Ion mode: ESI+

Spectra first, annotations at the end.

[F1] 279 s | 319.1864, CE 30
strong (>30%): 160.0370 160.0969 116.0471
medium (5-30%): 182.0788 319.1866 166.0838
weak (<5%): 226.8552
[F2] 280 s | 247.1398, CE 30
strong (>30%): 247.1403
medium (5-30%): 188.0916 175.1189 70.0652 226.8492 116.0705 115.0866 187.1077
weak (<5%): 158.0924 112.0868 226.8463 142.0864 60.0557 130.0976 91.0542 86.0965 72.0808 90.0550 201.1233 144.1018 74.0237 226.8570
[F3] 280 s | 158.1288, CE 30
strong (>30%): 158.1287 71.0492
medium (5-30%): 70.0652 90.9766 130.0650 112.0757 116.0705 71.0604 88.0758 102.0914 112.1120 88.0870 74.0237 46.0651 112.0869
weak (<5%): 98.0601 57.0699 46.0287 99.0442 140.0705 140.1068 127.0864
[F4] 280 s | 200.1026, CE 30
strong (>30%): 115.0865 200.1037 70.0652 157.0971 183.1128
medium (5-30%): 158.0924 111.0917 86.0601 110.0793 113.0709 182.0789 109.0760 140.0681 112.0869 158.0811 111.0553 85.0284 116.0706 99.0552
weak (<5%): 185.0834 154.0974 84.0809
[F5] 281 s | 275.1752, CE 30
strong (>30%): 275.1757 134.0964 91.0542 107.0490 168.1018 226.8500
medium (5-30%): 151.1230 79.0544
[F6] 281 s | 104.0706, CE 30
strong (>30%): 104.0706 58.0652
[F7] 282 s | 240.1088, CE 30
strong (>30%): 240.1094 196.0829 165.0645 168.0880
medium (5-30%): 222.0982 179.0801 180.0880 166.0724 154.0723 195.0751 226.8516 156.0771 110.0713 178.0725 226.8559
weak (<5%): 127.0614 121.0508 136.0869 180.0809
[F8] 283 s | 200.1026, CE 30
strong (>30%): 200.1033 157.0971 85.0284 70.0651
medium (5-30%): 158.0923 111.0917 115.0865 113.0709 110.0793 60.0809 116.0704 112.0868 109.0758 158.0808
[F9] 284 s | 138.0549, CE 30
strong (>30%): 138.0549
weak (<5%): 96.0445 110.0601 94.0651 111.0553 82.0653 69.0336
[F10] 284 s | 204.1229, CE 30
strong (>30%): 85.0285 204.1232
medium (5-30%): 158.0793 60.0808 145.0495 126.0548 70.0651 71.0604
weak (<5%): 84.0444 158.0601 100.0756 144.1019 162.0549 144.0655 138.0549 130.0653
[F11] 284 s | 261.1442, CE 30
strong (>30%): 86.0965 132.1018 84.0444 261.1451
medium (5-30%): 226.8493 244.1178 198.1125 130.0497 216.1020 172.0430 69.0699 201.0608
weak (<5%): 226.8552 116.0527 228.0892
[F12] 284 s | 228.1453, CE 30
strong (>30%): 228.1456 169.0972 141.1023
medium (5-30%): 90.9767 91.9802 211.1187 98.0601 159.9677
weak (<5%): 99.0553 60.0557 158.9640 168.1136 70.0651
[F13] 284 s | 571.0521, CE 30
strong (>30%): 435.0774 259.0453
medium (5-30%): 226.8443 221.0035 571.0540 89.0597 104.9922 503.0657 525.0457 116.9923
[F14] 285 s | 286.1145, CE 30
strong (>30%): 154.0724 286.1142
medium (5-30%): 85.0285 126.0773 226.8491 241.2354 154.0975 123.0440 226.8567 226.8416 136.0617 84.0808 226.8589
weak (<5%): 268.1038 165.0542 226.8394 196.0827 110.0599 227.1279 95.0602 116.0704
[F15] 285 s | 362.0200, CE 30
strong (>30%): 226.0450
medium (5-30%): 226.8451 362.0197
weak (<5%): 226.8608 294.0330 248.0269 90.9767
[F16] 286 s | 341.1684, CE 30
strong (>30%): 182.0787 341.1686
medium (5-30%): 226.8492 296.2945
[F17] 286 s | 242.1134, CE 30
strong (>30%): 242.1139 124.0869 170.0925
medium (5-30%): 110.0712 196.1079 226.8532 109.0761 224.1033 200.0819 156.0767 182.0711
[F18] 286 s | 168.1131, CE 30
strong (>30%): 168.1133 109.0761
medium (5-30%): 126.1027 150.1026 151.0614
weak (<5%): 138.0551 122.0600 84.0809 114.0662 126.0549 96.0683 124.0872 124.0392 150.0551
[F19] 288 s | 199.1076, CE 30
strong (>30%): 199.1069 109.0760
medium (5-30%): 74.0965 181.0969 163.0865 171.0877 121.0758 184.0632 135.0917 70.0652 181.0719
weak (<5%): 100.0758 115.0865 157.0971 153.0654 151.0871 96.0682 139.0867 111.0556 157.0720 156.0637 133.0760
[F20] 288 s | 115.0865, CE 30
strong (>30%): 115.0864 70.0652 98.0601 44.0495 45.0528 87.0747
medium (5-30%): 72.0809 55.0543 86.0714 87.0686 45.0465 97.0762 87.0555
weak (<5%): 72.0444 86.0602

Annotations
F1 (319.1864): No annotation.
F2 (247.1398): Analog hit: a known compound | CCC(=O)NC(CCCN=C(N)N)C(=O)O | [M+H]+ | delta +15.9949 | +O. That gives C9H18N4O4 ([M+H]+). The scaffold is a hypothesis.
Peak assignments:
  70.0652 = C4H8N+ (loss of C5H11N3O4)
  72.0808 = C4H10N+ (loss of C5H9N3O4)
  74.0237 = C2H4NO2+ (loss of C7H15N3O2)
  90.0550 = C3H8NO2+ (loss of C6H11N3O2)
  112.0868 = C5H10N3+ (loss of C4H9NO4)
  115.0866 = C5H11N2O+ (loss of C4H8N2O3)
  116.0705 = C5H10NO2+ (loss of C4H9N3O2)
  130.0976 = C5H12N3O+ (loss of C4H7NO3)
  142.0864 = C7H12NO2+ (loss of C2H7N3O2)
  144.1018 = C7H14NO2+ (loss of C2H5N3O2)
  158.0924 = C6H12N3O2+ (loss of C3H7NO2)
  175.1189 = C6H15N4O2+ (loss of C3H4O2)
  187.1077 = C8H15N2O3+ (loss of CH4N2O)
  188.0916 = C8H14NO4+ (loss of CH5N3)
  247.1403 = precursor
F3 (158.1288): Ion formula C7H16N3O+; adduct and structure open. May be an in-source fragment.
Peak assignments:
  46.0287 = CH4NO+ (loss of C6H12N2)
  46.0651 = C2H8N+ (loss of C5H8N2O)
  57.0699 = C4H9+ (loss of C3H7N3O)
  70.0652 = C4H8N+ (loss of C3H8N2O)
  71.0492 = C4H7O+ (loss of C3H9N3)
  71.0604 = C3H7N2+ (loss of C4H9NO)
  88.0758 = C4H10NO+ (loss of C3H6N2)
  88.0870 = C3H10N3+ (loss of C4H6O)
  98.0601 = C5H8NO+ (loss of C2H8N2)
  102.0914 = C5H12NO+ (loss of C2H4N2)
  112.0757 = C6H10NO+ (loss of CH6N2)
  112.0869 = C5H10N3+ (loss of C2H6O)
  127.0864 = C6H11N2O+ (loss of CH5N)
  158.1287 = precursor
F4 (200.1026): Ion formula C8H14N3O3+; adduct and structure open.
Candidates, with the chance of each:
  Acetylcitrulline, CC(=O)NC(CCCNC(N)=O)C(=O)O as [M+H-H2O]+: 0.46
  CC(=O)NC(CCCN=C=N)C(=O)O as [M+H]+ (in silico): 0.05
  other: 0.49
Peak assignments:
  70.0652 = C4H8N+ (loss of C4H6N2O3)
  85.0284 = C4H5O2+ (loss of C4H9N3O)
  86.0601 = C4H8NO+ (loss of C4H6N2O2)
  99.0552 = C4H7N2O+ (loss of C4H7NO2)
  109.0760 = C6H9N2+ (loss of C2H5NO3)
  111.0553 = C5H7N2O+ (loss of C3H7NO2)
  111.0917 = C6H11N2+ (loss of C2H3NO3)
  112.0869 = C5H10N3+ (loss of C3H4O3)
  113.0709 = C5H9N2O+ (loss of C3H5NO2)
  115.0865 = C5H11N2O+ (loss of C3H3NO2)
  116.0706 = C5H10NO2+ (loss of C3H4N2O)
  154.0974 = C7H12N3O+ (loss of CH2O2)
  157.0971 = C7H13N2O2+ (loss of HNCO)
  158.0811 = C7H12NO3+ (loss of CH2N2)
  158.0924 = C6H12N3O2+ (loss of C2H2O)
  200.1037 = precursor
F5 (275.1752): Ion formula C16H23N2O2+; adduct and structure open.
Peak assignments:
  79.0544 = C6H7+ (loss of C10H16N2O2)
  91.0542 = C7H7+ (loss of C9H16N2O2)
  107.0490 = C7H7O+ (loss of C9H16N2O)
  134.0964 = C9H12N+ (loss of C7H11NO2)
  151.1230 = C9H15N2+ (loss of C7H8O2)
  168.1018 = C9H14NO2+ (loss of C7H9N)
  275.1757 = precursor
F6 (104.0706): C4H10NO2+; most likely C4H9NO2 as [M+H]+. No structure assigned. (p = 0.97).
Candidates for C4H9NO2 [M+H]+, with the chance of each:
  2-aminobutyric acid, CCC(N)C(=O)O: 0.08
  3-aminoisobutanoic acid, CC(CN)C(=O)O: 0.05
  N-Methyl-alanine, CNC(C)C(=O)O: 0.04
  other: 0.83
Peak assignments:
  58.0652 = C3H8N+ (loss of CH2O2)
  104.0706 = precursor
F7 (240.1088): Level 2: Dihydrobiopterin | C9H13N5O3 | [M+H]+ | CC(O)C(O)C1=Nc2c(O)nc(=N)[nH]c2NC1.
Peak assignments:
  127.0614 = C4H7N4O+ (loss of C5H7NO2)
  154.0723 = C5H8N5O+ (loss of C4H6O2)
  165.0645 = C6H7N5O+•
  166.0724 = C6H8N5O+ (loss of C3H6O2)
  168.0880 = C6H10N5O+ (loss of C3H4O2)
  178.0725 = C7H8N5O+ (loss of C2H6O2)
  179.0801 = C7H9N5O+•
  180.0880 = C7H10N5O+ (loss of C2H4O2)
  195.0751 = C7H9N5O2+•
  196.0829 = C7H10N5O2+ (loss of C2H4O)
  222.0982 = C9H12N5O2+ (loss of H2O)
  240.1094 = precursor
F8 (200.1026): Ion formula C8H14N3O3+; adduct and structure open. Class: Carboxylic acids and derivatives.
Peak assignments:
  60.0809 = C3H10N+ (loss of C5H4N2O3)
  70.0651 = C4H8N+ (loss of C4H6N2O3)
  85.0284 = C4H5O2+ (loss of C4H9N3O)
  109.0758 = C6H9N2+ (loss of C2H5NO3)
  111.0917 = C6H11N2+ (loss of C2H3NO3)
  112.0868 = C5H10N3+ (loss of C3H4O3)
  113.0709 = C5H9N2O+ (loss of C3H5NO2)
  115.0865 = C5H11N2O+ (loss of C3H3NO2)
  116.0704 = C5H10NO2+ (loss of C3H4N2O)
  157.0971 = C7H13N2O2+ (loss of HNCO)
  158.0808 = C7H12NO3+ (loss of CH2N2)
  158.0923 = C6H12N3O2+ (loss of C2H2O)
  200.1033 = precursor
F9 (138.0549): Ion formula C7H8NO2+; adduct and structure open.
Peak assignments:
  69.0336 = C4H5O+ (loss of C3H3NO)
  82.0653 = C5H8N+ (loss of C2O2)
  94.0651 = C6H8N+ (loss of CO2)
  96.0445 = C5H6NO+ (loss of C2H2O)
  110.0601 = C6H8NO+ (loss of CO)
  138.0549 = precursor
F10 (204.1229): Ion formula C9H18NO4+; adduct and structure open.
Candidates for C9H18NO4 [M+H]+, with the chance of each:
  Acetylcarnitine, CC(=O)OC(CC(=O)O)C[N+](C)(C)C: 0.30
  other: 0.70
Peak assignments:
  60.0808 = C3H10N+ (loss of C6H8O4)
  70.0651 = C4H8N+ (loss of C5H10O4)
  84.0444 = C4H6NO+ (loss of C5H12O3)
  85.0285 = C4H5O2+ (loss of C5H13NO2)
  126.0548 = C6H8NO2+ (loss of C3H10O2)
  145.0495 = C6H9O4+ (loss of C3H9N)
  204.1232 = precursor
F11 (261.1442): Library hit: gamma-Glutamylleucine; C11H20N2O5; [M+H]+; OC(=O)C(CC(C)C)NC(=O)CCC(N)C(=O)O. Regioisomers cannot be ruled out by MS2.
Peak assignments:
  84.0444 = C4H6NO+ (loss of C7H15NO4)
  86.0965 = C5H12N+ (loss of C6H9NO5)
  130.0497 = C5H8NO3+ (loss of C6H13NO2)
  132.1018 = C6H14NO2+ (loss of C5H7NO3)
  198.1125 = C10H16NO3+ (loss of CH5NO2)
  244.1178 = C11H18NO5+ (loss of NH3)
  261.1451 = precursor
F12 (228.1453): C9H18N5O2+; most likely C9H17N5O2 as [M+H]+. No structure assigned.
Candidates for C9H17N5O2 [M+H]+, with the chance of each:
  CC1NC(=O)C(CCCNC(=N)N)NC1=O (in silico): 0.15
  other: 0.85
Peak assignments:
  70.0651 = C4H8N+ (loss of C5H10N4O2)
  98.0601 = C5H8NO+ (loss of C4H10N4O)
  99.0553 = C4H7N2O+ (loss of C5H11N3O)
  141.1023 = C7H13N2O+ (loss of C2H5N3O)
  168.1136 = C8H14N3O+ (loss of CH4N2O)
  169.0972 = C8H13N2O2+ (loss of CH5N3)
  211.1187 = C9H15N4O2+ (loss of NH3)
  228.1456 = precursor
F13 (571.0521): No annotation.
F14 (286.1145): C10H16N5O5+; most likely C10H15N5O5 as [M+H]+. No structure assigned.
Candidates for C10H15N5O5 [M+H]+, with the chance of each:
  Nc1ncnc(NC2OC(CO)C(O)C2O)c1NC=O: 0.13
  Nc1ncnc2c1NC(O)N2C1OC(CO)C(O)C1O: 0.07
  other: 0.80
Peak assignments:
  84.0808 = C5H10N+
  85.0285 = C4H5O2+
  95.0602 = C5H7N2+ (loss of C5H9N3O5)
  110.0599 = C6H8NO+ (loss of C4H8N4O4)
  123.0440 = C7H7O2+ (loss of C3H9N5O3)
  136.0617 = C5H6N5+ (loss of C5H10O5)
  154.0724 = C5H8N5O+ (loss of C5H8O4)
  154.0975 = C7H12N3O+ (loss of C3H4N2O4)
  196.0827 = C7H10N5O2+ (loss of C3H6O3)
  268.1038 = C10H14N5O4+ (loss of H2O)
  286.1142 = precursor
F15 (362.0200): Not annotated.
F16 (341.1684): Ion formula C14H26N2NaO6+; adduct and structure open.
Peak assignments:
  182.0787 = C7H13NNaO3+ (loss of C7H13NO3)
  341.1686 = precursor
F17 (242.1134): C10H16N3O4+; most likely C10H15N3O4 as [M+H]+. No structure assigned.
Peak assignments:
  109.0761 = C6H9N2+ (loss of C4H7NO4)
  110.0712 = C5H8N3+ (loss of C5H8O4)
  124.0869 = C6H10N3+ (loss of C4H6O4)
  156.0767 = C6H10N3O2+ (loss of C4H6O2)
  170.0925 = C7H12N3O2+ (loss of C3H4O2)
  196.1079 = C9H14N3O2+ (loss of CH2O2)
  224.1033 = C10H14N3O3+ (loss of H2O)
  242.1139 = precursor
F18 (168.1131): C8H14N3O+; most likely C8H13N3O as [M+H]+. No structure assigned. (p = 0.96).
Candidates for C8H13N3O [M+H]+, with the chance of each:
  CC(=O)N(C)CCc1c[nH]cn1 (in silico): 0.21
  other: 0.79
Peak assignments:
  109.0761 = C6H9N2+ (loss of C2H5NO)
  126.1027 = C6H12N3+ (loss of C2H2O)
  150.1026 = C8H12N3+ (loss of H2O)
  168.1133 = precursor
F19 (199.1076): Ion formula C9H15N2O3+; adduct and structure open.
Peak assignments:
  70.0652 = C4H8N+ (loss of C5H7NO3)
  74.0965 = C4H12N+ (loss of C5H3NO3)
  100.0758 = C5H10NO+ (loss of C4H5NO2)
  109.0760 = C6H9N2+ (loss of C3H6O3)
  115.0865 = C5H11N2O+ (loss of C4H4O2)
  121.0758 = C7H9N2+ (loss of C2H6O3)
  135.0917 = C8H11N2+ (loss of CH2O2 + H2O)
  153.0654 = C7H9N2O2+ (loss of C2H6O)
  157.0971 = C7H13N2O2+ (loss of C2H2O)
  163.0865 = C9H11N2O+ (loss of 2 H2O)
  181.0969 = C9H13N2O2+ (loss of H2O)
  199.1069 = precursor
F20 (115.0865): Ion formula C5H11N2O+; adduct and structure open. (p = 1.00).
Peak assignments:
  44.0495 = C2H6N+ (loss of C3H5NO)
  55.0543 = C4H7+ (loss of CH4N2O)
  70.0652 = C4H8N+ (loss of CH3NO)
  72.0444 = C3H6NO+ (loss of C2H5N)
  72.0809 = C4H10N+ (loss of HNCO)
  86.0602 = C4H8NO+ (loss of CH3N)
  87.0555 = C3H7N2O+ (loss of C2H4)
  97.0762 = C5H9N2+ (loss of H2O)
  98.0601 = C5H8NO+ (loss of NH3)
  115.0864 = precursor
